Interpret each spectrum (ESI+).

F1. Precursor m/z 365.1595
strong (>30%): 365.1598 [C19H25O7+ (precursor)] 202.0777
medium (5-30%): 347.1479 [C19H23O6+ (loss of H2O)] 287.1273 [C17H19O4+ (loss of C2H6O3)] 301.1430 [C18H21O4+ (loss of CH2O2 + H2O)] 319.1531 [C18H23O5+ (loss of CH2O2)] 319.1168 [C17H19O6+ (loss of C2H6O)] 347.1104 287.0915 [C16H15O5+ (loss of C3H10O2)] 227.1064 [C15H15O2+] 305.1002 245.1168 [C15H17O3+] 259.1328 [C16H19O3+] 259.0963 [C15H15O4+]
Interpretation: Ion C19H25O7+, likely [M+H]+ of C19H24O7; structure open. Retention 5.1 min.

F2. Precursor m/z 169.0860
strong (>30%): 169.0860 [C9H13O3+ (precursor)] 123.0804 [C8H11O+ (loss of CH2O2)]
medium (5-30%): 109.0648 [C7H9O+ (loss of C2H4O2)] 151.0753 [C9H11O2+ (loss of H2O)] 81.0699 [C6H9+ (loss of C3H4O3)] 137.0598 95.0855 [C7H11+ (loss of C2H2O3)] 91.0542 [C7H7+ (loss of C2H6O3)] 141.0910 105.0698 [C8H9+ (loss of CH2O2 + H2O)]
weak (<5%): 133.0648 [C9H9O+ (loss of 2 H2O)] 127.0753 95.0491 107.0855 [C8H11+ (loss of CH2O3)]
Interpretation: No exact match. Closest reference: 3-phenyllactic acid, O=C(O)C(O)Cc1ccccc1 ([M+H]+ 167.0703), shifted by +2.0157 (+H2). So [M+H]+ of C9H12O3. The formula is firmer than the structure. Retention 5.1 min.

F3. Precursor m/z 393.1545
strong (>30%): 393.1539 [C20H25O8+ (precursor)] 202.0777
medium (5-30%): 375.1451 315.1224 [C18H19O5+ (loss of C2H6O3)] 347.1494 [C19H23O6+ (loss of CH2O2)] 333.1310 329.1382 [C19H21O5+ (loss of CH2O2 + H2O)] 361.1313 287.1270 [C17H19O4+] 357.1328 [C20H21O6+ (loss of 2 H2O)] 273.1110 269.1172 [C17H17O3+] 343.1156 301.1053
Interpretation: The ion is C20H25O8+. This ion alone may not settle the call. Retention 5.1 min.

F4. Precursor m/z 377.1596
strong (>30%): 377.1593 [C20H25O7+ (precursor)] 202.0777
medium (5-30%): 359.1496 [C20H23O6+ (loss of H2O)] 331.1530 [C19H23O5+ (loss of CH2O2)] 317.1368 271.1327 [C17H19O3+] 359.1133 299.1269 [C18H19O4+ (loss of C2H6O3)] 331.1168 [C18H19O6+ (loss of C2H6O)] 313.1423 257.1170 [C16H17O3+] 285.1111 [C17H17O4+ (loss of C3H8O3)] 317.1008 271.0961 [C16H15O4+]
Interpretation: The ion is C20H25O7+. Retention 5.2 min.

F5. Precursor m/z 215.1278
strong (>30%): 151.0753 [C9H11O2+ (loss of C2H8O2)] 165.0910 [C10H13O2+ (loss of CH6O2)] 137.0961 [C9H13O+ (loss of C2H6O3)] 123.0804 [C8H11O+ (loss of C3H8O3)] 183.1016 [C10H15O3+ (loss of CH4O)] 99.0440 [C5H7O2+]
medium (5-30%): 151.1117 [C10H15O+ (loss of CH2O2 + H2O)] 179.1068 [C11H15O2+ (loss of 2 H2O)] 215.1270 [C11H19O4+ (precursor)] 133.1012 [C10H13+ (loss of CH6O4)] 202.0777 197.1172 [C11H17O3+ (loss of H2O)] 119.0855 [C9H11+ (loss of C2H8O4)] 105.0699 [C8H9+]
Interpretation: The ion is C11H19O4+. Retention 5.2 min.

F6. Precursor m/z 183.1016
strong (>30%): 123.0805 [C8H11O+ (loss of C2H4O2)] 183.1016 [C10H15O3+ (precursor)] 99.0440 [C5H7O2+ (loss of C5H8O)] 165.0910 [C10H13O2+ (loss of H2O)] 151.0754 [C9H11O2+ (loss of CH4O)]
medium (5-30%): 137.0961 [C9H13O+ (loss of CH2O2)] 105.0698 [C8H9+ (loss of C2H6O3)] 109.0648 [C7H9O+ (loss of C3H6O2)] 95.0855 [C7H11+ (loss of C3H4O3)] 79.0542 [C6H7+] 119.0855 [C9H11+ (loss of CH2O2 + H2O)] 133.0648 [C9H9O+ (loss of CH6O2)] 113.9636
weak (<5%): 141.0911 [C8H13O2+ (loss of C2H2O)]
Interpretation: The ion is C10H15O3+. Retention 5.2 min.

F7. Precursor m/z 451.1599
strong (>30%): 451.1586 [C22H27O10+ (precursor)]
medium (5-30%): 202.0777 433.1506 373.1289 [C20H21O7+ (loss of C2H6O3)] 419.1389 405.1561 203.0843 433.1892 387.1451 401.1245 391.1418 419.1780 327.1223 [C19H19O5+]
weak (<5%): 345.1320
Interpretation: The ion is C22H27O10+. Retention 5.2 min.

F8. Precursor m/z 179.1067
strong (>30%): 179.1066 [C11H15O2+ (precursor)] 133.1012 [C10H13+ (loss of CH2O2)]
medium (5-30%): 161.0961 [C11H13O+ (loss of H2O)] 119.0855 [C9H11+ (loss of C2H4O2)] 151.1118 [C10H15O+ (loss of CO)] 105.0698 [C8H9+ (loss of C3H6O2)] 151.0753 [C9H11O2+ (loss of C2H4)] 137.0960 [C9H13O+ (loss of C2H2O)] 161.0596 107.0854 [C8H11+ (loss of C3H4O2)] 91.0542 [C7H7+ (loss of C4H8O2)] 137.0597 [C8H9O2+ (loss of C3H6)] 119.0490 [C8H7O+ (loss of C3H8O)] 133.0647 [C9H9O+ (loss of C2H6O)]
Interpretation: The ion is C11H15O2+. Retention 5.2 min.

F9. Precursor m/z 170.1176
strong (>30%): 170.1176 [C9H16NO2+ (precursor)] 125.0961 [C8H13O+ (loss of CH3NO)] 97.1011 [C7H13+ (loss of C2H3NO2)] 107.0855 [C8H11+ (loss of CH5NO2)] 142.1227 [C8H16NO+ (loss of CO)] 83.0855 [C6H11+ (loss of C3H5NO2)] 135.0805 [C9H11O+ (loss of H2O + NH3)]
medium (5-30%): 153.0910 [C9H13O2+ (loss of NH3)] 124.1121 [C8H14N+ (loss of CH2O2)] 55.0542 [C4H7+] 152.1070 [C9H14NO+ (loss of H2O)] 79.0542 [C6H7+ (loss of C3H9NO2)] 67.0542 [C5H7+] 93.0698 [C7H9+ (loss of C2H7NO2)]
Interpretation: The ion is C9H16NO2+. May be an in-source fragment. Retention 5.2 min.

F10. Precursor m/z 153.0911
strong (>30%): 153.0910 [C9H13O2+ (precursor)] 125.0960 [C8H13O+ (loss of CO)] 107.0855 [C8H11+ (loss of CH2O2)]
medium (5-30%): 135.0804 [C9H11O+ (loss of H2O)] 93.0698 [C7H9+ (loss of C2H4O2)] 79.0542 [C6H7+ (loss of C3H6O2)] 111.0804 [C7H11O+ (loss of C2H2O)] 55.0178 [C3H3O+ (loss of C6H10O)] 125.0597 [C7H9O2+ (loss of C2H4)] 81.0698 [C6H9+ (loss of C3H4O2)]
weak (<5%): 67.0542 [C5H7+ (loss of C4H6O2)] 117.0699 [C9H9+ (loss of 2 H2O)] 97.1011 [C7H13+ (loss of C2O2)] 109.0647 [C7H9O+ (loss of C2H4O)]
Interpretation: The ion is C9H13O2+. May be an in-source fragment. Co-elutes with F9, which gives this ion as a fragment: possibly formed in the source. Retention 5.2 min.

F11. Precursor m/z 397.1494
strong (>30%): 397.1478 [C19H25O9+ (precursor)] 202.0777
medium (5-30%): 319.1173 [C17H19O6+ (loss of C2H6O3)] 365.1202 351.1446 [C18H23O7+ (loss of CH2O2)] 379.1362 347.1110 273.1115 [C16H17O4+] 301.1069 [C17H17O5+ (loss of C2H8O4)] 291.1220 [C16H19O5+] 259.0961 [C15H15O4+] 337.1241 305.1361 231.1020 [C14H15O3+]
Interpretation: Ion C19H25O9+, likely [M+H]+ of C19H24O9; structure open. Retention 5.2 min.

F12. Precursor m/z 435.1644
strong (>30%): 435.1642 [C22H27O9+ (precursor)]
medium (5-30%): 202.0777 417.1559 357.1343 [C20H21O6+ (loss of C2H6O3)] 403.1418 389.1606 375.1466 385.1290 [C21H21O7+ (loss of CH6O2)] 417.1934 329.1366 203.0847 371.1498 [C21H23O6+ (loss of CH2O2 + H2O)] 297.1121 [C18H17O4+] 343.1537 [C20H23O5+ (loss of C2H4O4)]
Interpretation: The ion is C22H27O9+. Retention 5.3 min.

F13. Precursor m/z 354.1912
strong (>30%): 354.1914 [C18H28NO6+ (precursor)] 294.1701 [C16H24NO4+ (loss of C2H4O2)]
medium (5-30%): 88.0393 [C3H6NO2+] 262.1438 [C15H20NO3+ (loss of C3H8O3)] 95.0855 [C7H11+] 202.1228 [C13H16NO+] 234.1490 [C14H20NO2+] 203.1068 [C13H15O2+] 80.0495 [C5H6N+] 175.1118 [C12H15O+]
weak (<5%): 322.1651 [C17H24NO5+ (loss of CH4O)] 140.0707 [C7H10NO2+] 166.0864 [C9H12NO2+] 230.1177
Interpretation: Ion C18H28NO6+, likely [M+H]+ of C18H27NO6; structure open. Retention 5.3 min.
Ranked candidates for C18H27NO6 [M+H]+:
  COC(=O)CC1C(C(C)=CC=CC(C)C(=O)OC)CNC1C(=O)OC (in silico) 0.14
  not listed 0.86

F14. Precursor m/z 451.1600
strong (>30%): 451.1583 [C22H27O10+ (precursor)]
medium (5-30%): 202.0777 433.1500 [C22H25O9+ (loss of H2O)] 419.1364 373.1287 [C20H21O7+ (loss of C2H6O3)] 433.1882 327.1234 [C19H19O5+] 405.1554 [C21H25O8+ (loss of CH2O2)] 391.1403 401.1247 313.1062 [C18H17O5+]
weak (<5%): 345.1317 203.0836 355.1165 [C20H19O6+ (loss of C2H8O4)]
Interpretation: The ion is C22H27O10+. Retention 5.3 min.

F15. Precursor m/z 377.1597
strong (>30%): 377.1596 [C20H25O7+ (precursor)] 202.0777
medium (5-30%): 359.1497 [C20H23O6+ (loss of H2O)] 299.1277 [C18H19O4+ (loss of C2H6O3)] 331.1536 [C19H23O5+ (loss of CH2O2)] 317.1360 271.1325 [C17H19O3+] 257.1167 [C16H17O3+] 359.1114 271.0959 [C16H15O4+] 331.1176 [C18H19O6+ (loss of C2H6O)] 285.1116 [C17H17O4+ (loss of C3H8O3)] 313.1425 [C19H21O4+ (loss of CH2O2 + H2O)] 317.0999
Interpretation: The ion is C20H25O7+. Retention 5.3 min.

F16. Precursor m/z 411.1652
strong (>30%): 411.1638 [C20H27O9+ (precursor)] 202.0777
medium (5-30%): 333.1327 [C18H21O6+ (loss of C2H6O3)] 315.1223 [C18H19O5+ (loss of C2H8O4)] 361.1277 [C19H21O7+ (loss of CH6O2)] 393.1551 [C20H25O8+ (loss of H2O)] 379.1345 287.1271 [C17H19O4+] 273.1124 [C16H17O4+] 347.1484 [C19H23O6+ (loss of CH2O2 + H2O)] 333.0966 [C17H17O7+ (loss of C3H10O2)] 351.1422 301.1070 [C17H17O5+] 287.0917
Interpretation: Ion C20H27O9+, likely [M+H]+ of C20H26O9; structure open. Retention 5.3 min.

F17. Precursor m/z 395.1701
strong (>30%): 395.1690 [C20H27O8+ (precursor)] 202.0777
medium (5-30%): 377.1600 [C20H25O7+ (loss of H2O)] 317.1374 [C18H21O5+ (loss of C2H6O3)] 377.1237 299.1274 [C18H19O4+ (loss of C2H8O4)] 317.1009 331.1539 [C19H23O5+ (loss of CH2O2 + H2O)] 257.1168 [C16H17O3+] 363.1486 335.1100 349.1266 345.1325 [C19H21O6+ (loss of CH6O2)] 363.1046
Interpretation: Ion C20H27O8+, likely [M+H]+ of C20H26O8; structure open. Retention 5.3 min.

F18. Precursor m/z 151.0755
strong (>30%): 123.0804 [C8H11O+ (loss of CO)] 151.0753 [C9H11O2+ (precursor)]
medium (5-30%): 105.0698 [C8H9+ (loss of CH2O2)] 133.0648 [C9H9O+ (loss of H2O)] 95.0855 [C7H11+ (loss of C2O2)]
weak (<5%): 79.0542 107.0855
Interpretation: The ion is C9H11O2+. Retention 5.3 min.

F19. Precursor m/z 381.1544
strong (>30%): 381.1537 [C19H25O8+ (precursor)]
medium (5-30%): 202.0777 363.1446 [C19H23O7+ (loss of H2O)] 303.1225 [C17H19O5+ (loss of C2H6O3)] 335.1478 331.1174 [C18H19O6+ (loss of CH6O2)] 349.1253 317.1368 285.1121 [C17H17O4+ (loss of C2H8O4)] 275.1272 [C16H19O4+] 345.1334 [C19H21O6+ (loss of 2 H2O)] 243.1016 [C15H15O3+] 321.1311 257.1173 [C16H17O3+]
Interpretation: Ion C19H25O8+, likely [M+H]+ of C19H24O8; structure open. Retention 5.4 min.

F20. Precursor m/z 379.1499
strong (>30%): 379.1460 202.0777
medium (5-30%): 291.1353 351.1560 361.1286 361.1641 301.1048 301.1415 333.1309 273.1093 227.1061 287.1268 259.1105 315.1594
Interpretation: Not annotated. Retention 5.4 min.

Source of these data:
Listed for the study as a whole: Synechococcus, environmental samples
Instrument: Orbitrap Exploris 480
Preparation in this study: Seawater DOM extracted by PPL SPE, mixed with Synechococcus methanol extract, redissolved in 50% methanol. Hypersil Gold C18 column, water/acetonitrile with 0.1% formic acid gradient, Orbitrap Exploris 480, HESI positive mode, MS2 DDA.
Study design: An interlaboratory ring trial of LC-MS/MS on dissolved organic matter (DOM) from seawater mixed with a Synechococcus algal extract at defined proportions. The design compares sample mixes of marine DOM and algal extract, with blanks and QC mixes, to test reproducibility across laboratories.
Run details: method: Pos mode, MS2, Orbitrap Exploris 480, C18; material: DOM extract with medium algal extract (15 ug)
Title: DOM Interlab Ring Trial LCMS - Lab 26
MassIVE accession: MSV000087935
